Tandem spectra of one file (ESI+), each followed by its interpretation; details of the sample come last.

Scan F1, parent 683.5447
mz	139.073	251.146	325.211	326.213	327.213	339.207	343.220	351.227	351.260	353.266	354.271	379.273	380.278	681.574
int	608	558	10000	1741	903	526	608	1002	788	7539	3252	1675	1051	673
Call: Unassigned. It comes off at 593 s.

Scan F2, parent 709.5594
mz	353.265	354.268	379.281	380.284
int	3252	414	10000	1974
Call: No annotation. It comes off at 594 s.

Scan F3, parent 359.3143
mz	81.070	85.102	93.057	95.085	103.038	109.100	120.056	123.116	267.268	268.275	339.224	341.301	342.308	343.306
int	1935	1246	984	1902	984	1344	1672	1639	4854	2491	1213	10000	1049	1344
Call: Ion C21H43O4+, likely [M+H]+ of C21H42O4; structure open. (p = 0.83). It comes off at 633 s.
Annotated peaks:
- 81.070: C6H9+
- 85.102: C6H13+
- 95.085: C7H11+
- 103.038: C4H7O3+
- 109.100: C8H13+
- 123.116: C9H15+
- 267.268: C18H35O+
- 341.301: C21H41O3+

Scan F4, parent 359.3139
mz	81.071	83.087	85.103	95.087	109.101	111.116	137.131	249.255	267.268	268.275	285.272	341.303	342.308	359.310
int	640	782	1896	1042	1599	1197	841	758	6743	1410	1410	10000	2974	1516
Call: The ion is C21H43O4+. Likely class: Glycerolipids. (p = 1.00). It comes off at 639 s.
Annotated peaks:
- 81.071: C6H9+
- 83.087: C6H11+
- 95.087: C7H11+
- 109.101: C8H13+
- 111.116: C8H15+
- 137.131: C10H17+
- 249.255: C18H33+
- 267.268: C18H35O+
- 341.303: C21H41O3+

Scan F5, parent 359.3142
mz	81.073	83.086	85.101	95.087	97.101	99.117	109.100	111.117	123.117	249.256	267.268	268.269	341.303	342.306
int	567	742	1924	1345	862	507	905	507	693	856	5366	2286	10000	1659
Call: The ion is C21H43O4+. Likely class: Glycerolipids. (p = 1.00). It comes off at 640 s.
Annotated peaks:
- 83.086: C6H11+
- 85.101: C6H13+
- 95.087: C7H11+
- 97.101: C7H13+
- 99.117: C7H15+
- 109.100: C8H13+
- 111.117: C8H15+
- 123.117: C9H15+
- 249.256: C18H33+
- 267.268: C18H35O+
- 341.303: C21H41O3+

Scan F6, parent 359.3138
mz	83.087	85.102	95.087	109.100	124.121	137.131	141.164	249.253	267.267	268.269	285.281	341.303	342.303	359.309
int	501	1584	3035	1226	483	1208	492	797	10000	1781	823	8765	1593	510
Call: The ion is C21H43O4+. Likely class: Glycerolipids. (p = 1.00). It comes off at 641 s.
Annotated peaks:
- 85.102: C6H13+
- 95.087: C7H11+
- 109.100: C8H13+
- 137.131: C10H17+
- 141.164: C10H21+
- 267.267: C18H35O+
- 285.281: C18H37O2+
- 341.303: C21H41O3+

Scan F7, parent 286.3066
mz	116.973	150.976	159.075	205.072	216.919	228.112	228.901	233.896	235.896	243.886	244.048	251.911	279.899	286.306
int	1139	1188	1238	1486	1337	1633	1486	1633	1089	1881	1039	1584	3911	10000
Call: No confident match or formula. It comes off at 670 s.

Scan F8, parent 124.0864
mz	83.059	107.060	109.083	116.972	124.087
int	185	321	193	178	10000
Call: The ion is C6H10N3+. (p = 1.00). It comes off at 703 s.
Annotated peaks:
- 83.059: C4H7N2+
- 107.060: C6H7N2+
- 124.087: precursor

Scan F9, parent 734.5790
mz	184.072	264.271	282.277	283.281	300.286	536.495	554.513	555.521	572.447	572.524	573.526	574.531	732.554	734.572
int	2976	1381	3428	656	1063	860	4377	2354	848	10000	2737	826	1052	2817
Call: Ion C40H80NO10+, likely [M+H]+ of C40H79NO10; structure open. Likely class: Sphingolipids. (p = 0.96). It comes off at 710 s.
Annotated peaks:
- 264.271: C18H34N+
- 282.277: C18H36NO+
- 300.286: C18H38NO2+
- 554.513: C34H68NO4+
- 572.447: C32H62NO7+
- 572.524: C34H70NO5+
- 734.572: precursor

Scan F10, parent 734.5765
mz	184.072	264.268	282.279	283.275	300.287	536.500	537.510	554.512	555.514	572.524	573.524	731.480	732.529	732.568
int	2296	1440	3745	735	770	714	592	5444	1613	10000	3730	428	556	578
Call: Ion C40H80NO10+, likely [M+H]+ of C40H79NO10; structure open. Likely class: Sphingolipids. (p = 0.96). It comes off at 710 s.
Annotated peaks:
- 264.268: C18H34N+
- 282.279: C18H36NO+
- 300.287: C18H38NO2+
- 536.500: C34H66NO3+
- 554.512: C34H68NO4+
- 572.524: C34H70NO5+
- 573.524: C38H69O3+

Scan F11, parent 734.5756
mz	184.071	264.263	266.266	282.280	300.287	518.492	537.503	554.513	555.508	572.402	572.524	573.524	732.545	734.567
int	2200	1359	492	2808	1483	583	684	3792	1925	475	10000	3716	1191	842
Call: Ion C40H80NO10+, likely [M+H]+ of C40H79NO10; structure open. Likely class: Sphingolipids. (p = 0.96). It comes off at 712 s.
Annotated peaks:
- 282.280: C18H36NO+
- 300.287: C18H38NO2+
- 537.503: C38H65O+
- 554.513: C34H68NO4+
- 555.508: C38H67O2+
- 572.524: C34H70NO5+
- 573.524: C38H69O3+

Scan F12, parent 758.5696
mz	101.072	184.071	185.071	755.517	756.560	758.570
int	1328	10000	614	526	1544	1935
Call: Lipid: PC 34:2 (C42H80NO8P, [M+H]+). It comes off at 720 s.
Annotated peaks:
- 184.071: C5H15NO4P+
- 758.570: precursor

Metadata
Species: Mus musculus
Mass spectrometer: maXis
Preparation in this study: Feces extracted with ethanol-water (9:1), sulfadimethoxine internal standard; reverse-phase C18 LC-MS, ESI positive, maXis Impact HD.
Sample: antibiotics: none; time: 2 months; extract: ethanol-water (9:1); material: feces; treatment: normal chow diet; method: reverse phase C18, ESI positive, maXis Impact HD; strain: C57Bl/6
Title: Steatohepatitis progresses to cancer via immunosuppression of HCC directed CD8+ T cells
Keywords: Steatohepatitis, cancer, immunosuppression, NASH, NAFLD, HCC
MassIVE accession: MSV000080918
